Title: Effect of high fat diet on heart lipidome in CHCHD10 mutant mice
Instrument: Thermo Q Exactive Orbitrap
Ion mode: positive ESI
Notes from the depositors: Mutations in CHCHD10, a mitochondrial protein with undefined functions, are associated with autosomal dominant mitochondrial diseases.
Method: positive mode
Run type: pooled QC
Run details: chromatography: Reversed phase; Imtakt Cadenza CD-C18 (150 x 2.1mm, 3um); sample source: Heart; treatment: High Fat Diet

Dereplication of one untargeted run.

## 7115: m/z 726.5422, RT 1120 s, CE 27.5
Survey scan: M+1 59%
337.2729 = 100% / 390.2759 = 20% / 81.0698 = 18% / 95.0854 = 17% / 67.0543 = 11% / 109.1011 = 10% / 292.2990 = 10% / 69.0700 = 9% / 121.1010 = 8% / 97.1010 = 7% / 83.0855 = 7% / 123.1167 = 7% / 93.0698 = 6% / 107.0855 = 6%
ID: Ion C41H77NO7P+, likely [M+H]+ of C41H76NO7P; structure open. Likely class: Glycerophospholipids.
Peak formulas, by exact mass: 67.0543 = C5H7+; 69.0700 = C5H9+; 81.0698 = C6H9+; 83.0855 = C6H11+; 93.0698 = C7H9+; 95.0854 = C7H11+; 97.1010 = C7H13+; 107.0855 = C8H11+; 109.1011 = C8H13+; 121.1010 = C9H13+; 123.1167 = C9H15+; 292.2990 = C20H38N+; 337.2729 = C21H37O3+; 390.2759 = C20H41NO4P+

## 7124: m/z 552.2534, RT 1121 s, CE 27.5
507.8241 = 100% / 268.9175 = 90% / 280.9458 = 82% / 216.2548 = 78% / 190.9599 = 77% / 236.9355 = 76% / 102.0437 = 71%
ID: No confident match or formula.

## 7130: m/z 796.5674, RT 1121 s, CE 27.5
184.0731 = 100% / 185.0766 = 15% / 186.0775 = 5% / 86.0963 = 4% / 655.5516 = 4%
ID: No annotation.

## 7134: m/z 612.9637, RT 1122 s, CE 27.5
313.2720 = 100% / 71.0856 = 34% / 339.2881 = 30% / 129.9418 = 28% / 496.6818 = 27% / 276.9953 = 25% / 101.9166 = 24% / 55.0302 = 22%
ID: Unassigned.

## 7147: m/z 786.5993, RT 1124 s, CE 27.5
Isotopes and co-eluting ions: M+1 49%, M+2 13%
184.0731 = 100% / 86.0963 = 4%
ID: The ion is C44H85NO8P+.

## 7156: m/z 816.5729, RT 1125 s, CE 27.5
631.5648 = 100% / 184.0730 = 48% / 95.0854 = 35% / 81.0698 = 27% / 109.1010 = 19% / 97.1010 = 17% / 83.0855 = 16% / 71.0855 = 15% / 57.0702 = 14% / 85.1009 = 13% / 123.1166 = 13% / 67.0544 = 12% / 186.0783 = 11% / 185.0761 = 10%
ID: Lipid: PS 38:2 (C44H82NO10P, [M+H]+).
Peak formulas, by exact mass: 57.0702 = C4H9+; 67.0544 = C5H7+; 71.0855 = C5H11+; 81.0698 = C6H9+; 83.0855 = C6H11+; 85.1009 = C6H13+; 95.0854 = C7H11+; 97.1010 = C7H13+; 109.1010 = C8H13+; 123.1166 = C9H15+; 631.5648 = C41H75O4+

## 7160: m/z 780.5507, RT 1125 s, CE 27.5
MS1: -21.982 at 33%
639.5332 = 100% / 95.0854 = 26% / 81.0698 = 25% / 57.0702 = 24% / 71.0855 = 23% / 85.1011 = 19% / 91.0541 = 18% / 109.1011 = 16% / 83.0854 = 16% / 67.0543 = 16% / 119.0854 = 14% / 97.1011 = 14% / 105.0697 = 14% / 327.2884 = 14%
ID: The ion is C42H80NNaO8P+. Likely class: Glycerophospholipids. Another ion of the same compound would help confirm this.
Peak formulas, by exact mass: 57.0702 = C4H9+; 67.0543 = C5H7+; 71.0855 = C5H11+; 81.0698 = C6H9+; 83.0854 = C6H11+; 85.1011 = C6H13+; 91.0541 = C7H7+; 95.0854 = C7H11+; 97.1011 = C7H13+; 105.0697 = C8H9+; 109.1011 = C8H13+; 119.0854 = C9H11+; 327.2884 = C20H39O3+

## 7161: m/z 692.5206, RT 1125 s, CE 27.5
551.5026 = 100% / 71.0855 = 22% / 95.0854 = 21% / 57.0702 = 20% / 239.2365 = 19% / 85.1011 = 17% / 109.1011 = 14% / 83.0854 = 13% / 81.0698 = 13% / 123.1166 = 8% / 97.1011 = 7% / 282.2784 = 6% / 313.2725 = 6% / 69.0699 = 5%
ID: phosphatidylethanolamine; PE 32:0; C37H74NO8P; [M+H]+.
Peak formulas, by exact mass: 57.0702 = C4H9+; 69.0699 = C5H9+; 71.0855 = C5H11+; 81.0698 = C6H9+; 83.0854 = C6H11+; 85.1011 = C6H13+; 95.0854 = C7H11+; 97.1011 = C7H13+; 109.1011 = C8H13+; 123.1166 = C9H15+; 239.2365 = C16H31O+; 282.2784 = C18H36NO+; 313.2725 = C19H37O3+; 551.5026 = C35H67O4+

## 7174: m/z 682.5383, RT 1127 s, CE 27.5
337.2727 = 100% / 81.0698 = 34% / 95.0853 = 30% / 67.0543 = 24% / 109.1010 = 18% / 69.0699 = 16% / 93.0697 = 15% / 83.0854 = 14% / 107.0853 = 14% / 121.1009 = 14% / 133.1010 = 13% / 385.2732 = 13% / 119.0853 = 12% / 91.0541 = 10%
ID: diacylglycerol; DG 18:2_22:6; C43H68O5; [M+NH4]+.
Peak formulas, by exact mass: 67.0543 = C5H7+; 69.0699 = C5H9+; 81.0698 = C6H9+; 83.0854 = C6H11+; 91.0541 = C7H7+; 93.0697 = C7H9+; 95.0853 = C7H11+; 107.0853 = C8H11+; 109.1010 = C8H13+; 119.0853 = C9H11+; 121.1009 = C9H13+; 133.1010 = C10H13+; 337.2727 = C21H37O3+; 385.2732 = C25H37O3+

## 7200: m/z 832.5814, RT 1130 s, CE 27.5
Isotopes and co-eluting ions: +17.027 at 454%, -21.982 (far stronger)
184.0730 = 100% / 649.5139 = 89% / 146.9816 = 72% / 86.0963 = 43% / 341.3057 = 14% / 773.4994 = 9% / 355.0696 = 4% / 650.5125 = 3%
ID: The ion is C46H84NNaO8P+.
Peak formulas, by exact mass: 86.0963 = C5H12N+; 146.9816 = C2H5NaO4P+; 341.3057 = C21H41O3+

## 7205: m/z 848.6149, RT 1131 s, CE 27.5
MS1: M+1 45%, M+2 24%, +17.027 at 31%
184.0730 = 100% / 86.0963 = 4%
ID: Ion C49H87NO8P+, likely [M+H]+ of C49H86NO8P; structure open. Likely class: Glycerophospholipids.
Peak formulas, by exact mass: 86.0963 = C5H12N+

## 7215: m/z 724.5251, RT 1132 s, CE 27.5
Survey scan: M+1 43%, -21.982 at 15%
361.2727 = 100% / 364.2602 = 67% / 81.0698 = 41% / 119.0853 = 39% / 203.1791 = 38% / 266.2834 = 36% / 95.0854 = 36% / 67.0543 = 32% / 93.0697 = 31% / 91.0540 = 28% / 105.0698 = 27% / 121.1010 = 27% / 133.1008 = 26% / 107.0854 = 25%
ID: The ion is C41H75NO7P+. Likely class: Glycerophospholipids.
Peak formulas, by exact mass: 67.0543 = C5H7+; 81.0698 = C6H9+; 91.0540 = C7H7+; 93.0697 = C7H9+; 95.0854 = C7H11+; 105.0698 = C8H9+; 107.0854 = C8H11+; 119.0853 = C9H11+; 121.1010 = C9H13+; 133.1008 = C10H13+; 203.1791 = C15H23+; 266.2834 = C18H36N+; 361.2727 = C23H37O3+; 364.2602 = C18H39NO4P+

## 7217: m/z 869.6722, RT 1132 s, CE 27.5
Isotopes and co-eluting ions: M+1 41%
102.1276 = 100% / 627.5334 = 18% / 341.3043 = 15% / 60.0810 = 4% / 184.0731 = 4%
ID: No annotation.

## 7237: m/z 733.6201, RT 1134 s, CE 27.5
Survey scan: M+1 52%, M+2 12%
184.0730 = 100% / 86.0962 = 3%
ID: [M+H]+ of SM 36:0;O2, C41H85N2O6P (rule-based lipid annotation).

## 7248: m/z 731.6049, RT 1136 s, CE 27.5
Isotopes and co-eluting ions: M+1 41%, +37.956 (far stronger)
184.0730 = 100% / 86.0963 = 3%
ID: The ion is C41H84N2O6P+. Likely class: Sphingolipids.

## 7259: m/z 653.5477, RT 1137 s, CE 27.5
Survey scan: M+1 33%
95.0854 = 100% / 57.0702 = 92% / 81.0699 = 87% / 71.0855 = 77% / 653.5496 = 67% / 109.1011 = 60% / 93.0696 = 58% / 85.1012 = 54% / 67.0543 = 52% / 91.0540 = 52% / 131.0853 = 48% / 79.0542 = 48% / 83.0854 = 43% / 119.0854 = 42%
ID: The ion is C41H74NaO4+. Another ion of the same compound would help confirm this.
Peak formulas, by exact mass: 57.0702 = C4H9+; 67.0543 = C5H7+; 71.0855 = C5H11+; 79.0542 = C6H7+; 81.0699 = C6H9+; 83.0854 = C6H11+; 85.1012 = C6H13+; 91.0540 = C7H7+; 93.0696 = C7H9+; 95.0854 = C7H11+; 109.1011 = C8H13+; 119.0854 = C9H11+; 131.0853 = C10H11+; 653.5496 = precursor

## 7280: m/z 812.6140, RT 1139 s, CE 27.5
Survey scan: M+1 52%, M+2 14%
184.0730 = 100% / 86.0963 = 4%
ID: [M+H]+ of PC 38:3, C46H86NO8P.

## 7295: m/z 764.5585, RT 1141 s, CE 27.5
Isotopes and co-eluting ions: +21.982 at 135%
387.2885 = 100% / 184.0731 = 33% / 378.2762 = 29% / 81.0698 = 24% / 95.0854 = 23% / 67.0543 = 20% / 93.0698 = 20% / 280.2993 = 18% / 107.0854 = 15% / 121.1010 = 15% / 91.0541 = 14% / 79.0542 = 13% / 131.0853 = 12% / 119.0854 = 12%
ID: The ion is C44H79NO7P+.
Peak formulas, by exact mass: 67.0543 = C5H7+; 79.0542 = C6H7+; 81.0698 = C6H9+; 91.0541 = C7H7+; 93.0698 = C7H9+; 95.0854 = C7H11+; 107.0854 = C8H11+; 119.0854 = C9H11+; 121.1010 = C9H13+; 131.0853 = C10H11+; 280.2993 = C19H38N+; 378.2762 = C19H41NO4P+; 387.2885 = C25H39O3+

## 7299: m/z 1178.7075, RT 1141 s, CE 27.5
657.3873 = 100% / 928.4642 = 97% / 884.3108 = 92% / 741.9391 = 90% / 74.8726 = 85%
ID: No annotation.

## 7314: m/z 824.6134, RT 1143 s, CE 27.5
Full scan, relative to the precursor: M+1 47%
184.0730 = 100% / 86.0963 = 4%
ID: The ion is C47H87NO8P+. Likely class: Glycerophospholipids.

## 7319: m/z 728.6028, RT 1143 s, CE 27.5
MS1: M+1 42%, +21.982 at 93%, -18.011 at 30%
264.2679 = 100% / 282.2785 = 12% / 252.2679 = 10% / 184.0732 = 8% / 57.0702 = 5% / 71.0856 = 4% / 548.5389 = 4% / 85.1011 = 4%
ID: Level 3: HexCer 18:1;O2/18:0 | C42H81NO8 | [M+H]+. Double-bond positions are not determined.
Peak formulas, by exact mass: 57.0702 = C4H9+; 71.0856 = C5H11+; 252.2679 = C17H34N+; 264.2679 = C18H34N+; 282.2785 = C18H36NO+; 548.5389 = C36H70NO2+

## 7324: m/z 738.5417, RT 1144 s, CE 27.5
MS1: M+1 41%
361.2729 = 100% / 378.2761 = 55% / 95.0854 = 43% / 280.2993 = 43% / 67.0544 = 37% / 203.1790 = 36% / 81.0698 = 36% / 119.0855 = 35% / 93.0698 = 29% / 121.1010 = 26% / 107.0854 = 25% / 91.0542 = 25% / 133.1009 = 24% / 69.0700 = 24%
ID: The ion is C42H77NO7P+. Likely class: Glycerophospholipids.
Peak formulas, by exact mass: 67.0544 = C5H7+; 69.0700 = C5H9+; 81.0698 = C6H9+; 91.0542 = C7H7+; 93.0698 = C7H9+; 95.0854 = C7H11+; 107.0854 = C8H11+; 119.0855 = C9H11+; 121.1010 = C9H13+; 133.1009 = C10H13+; 203.1790 = C15H23+; 280.2993 = C19H38N+; 361.2729 = C23H37O3+; 378.2761 = C19H41NO4P+

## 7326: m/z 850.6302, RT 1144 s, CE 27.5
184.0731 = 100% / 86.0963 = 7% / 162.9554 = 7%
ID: The ion is C49H89NO8P+. Likely class: Glycerophospholipids.
Peak formulas, by exact mass: 86.0963 = C5H12N+

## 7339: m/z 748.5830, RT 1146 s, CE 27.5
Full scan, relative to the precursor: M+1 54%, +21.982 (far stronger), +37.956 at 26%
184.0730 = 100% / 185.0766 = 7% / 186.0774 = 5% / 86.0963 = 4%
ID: Lipid: PC 33:0 (C41H82NO8P, [M+H]+).

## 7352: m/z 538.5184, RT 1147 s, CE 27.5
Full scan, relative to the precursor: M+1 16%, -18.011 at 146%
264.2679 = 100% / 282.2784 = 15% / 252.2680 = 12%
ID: Cer 18:1;O2/16:0, C34H67NO3, [M+H]+; ceramide by its class-specific fragments.
Peak formulas, by exact mass: 252.2680 = C17H34N+; 264.2679 = C18H34N+; 282.2784 = C18H36NO+

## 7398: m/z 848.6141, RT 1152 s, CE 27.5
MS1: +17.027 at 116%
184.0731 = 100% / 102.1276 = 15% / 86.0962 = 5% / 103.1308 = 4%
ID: The ion is C49H87NO8P+.
Peak formulas, by exact mass: 86.0962 = C5H12N+; 102.1276 = C6H16N+

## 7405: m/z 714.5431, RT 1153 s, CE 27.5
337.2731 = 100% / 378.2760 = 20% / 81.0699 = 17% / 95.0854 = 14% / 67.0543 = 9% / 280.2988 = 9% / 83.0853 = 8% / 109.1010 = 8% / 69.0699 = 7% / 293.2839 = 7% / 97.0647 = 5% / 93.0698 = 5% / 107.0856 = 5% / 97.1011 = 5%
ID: The ion is C40H77NO7P+. Likely class: Glycerophospholipids.
Peak formulas, by exact mass: 67.0543 = C5H7+; 69.0699 = C5H9+; 81.0699 = C6H9+; 83.0853 = C6H11+; 93.0698 = C7H9+; 95.0854 = C7H11+; 97.0647 = C6H9O+; 97.1011 = C7H13+; 107.0856 = C8H11+; 109.1010 = C8H13+; 280.2988 = C19H38N+; 293.2839 = C20H37O+; 337.2731 = C21H37O3+; 378.2760 = C19H41NO4P+

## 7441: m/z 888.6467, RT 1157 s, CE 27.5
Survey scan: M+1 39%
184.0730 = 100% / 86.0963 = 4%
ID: [M+H]+ of PC 44:7, C52H90NO8P.
Peak formulas, by exact mass: 86.0963 = C5H12N+

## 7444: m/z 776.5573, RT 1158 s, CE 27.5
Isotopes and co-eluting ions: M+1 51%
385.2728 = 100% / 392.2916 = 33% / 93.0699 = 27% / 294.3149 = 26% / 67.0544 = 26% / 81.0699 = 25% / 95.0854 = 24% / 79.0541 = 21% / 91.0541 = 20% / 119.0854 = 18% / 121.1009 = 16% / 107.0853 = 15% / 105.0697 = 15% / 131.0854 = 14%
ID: The ion is C45H79NO7P+. Likely class: Glycerophospholipids.
Peak formulas, by exact mass: 67.0544 = C5H7+; 79.0541 = C6H7+; 81.0699 = C6H9+; 91.0541 = C7H7+; 93.0699 = C7H9+; 95.0854 = C7H11+; 105.0697 = C8H9+; 107.0853 = C8H11+; 119.0854 = C9H11+; 121.1009 = C9H13+; 131.0854 = C10H11+; 294.3149 = C20H40N+; 385.2728 = C25H37O3+; 392.2916 = C20H43NO4P+

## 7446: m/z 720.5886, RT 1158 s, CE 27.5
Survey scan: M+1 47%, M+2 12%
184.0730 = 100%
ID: The ion is C40H83NO7P+. Likely class: Glycerophospholipids.
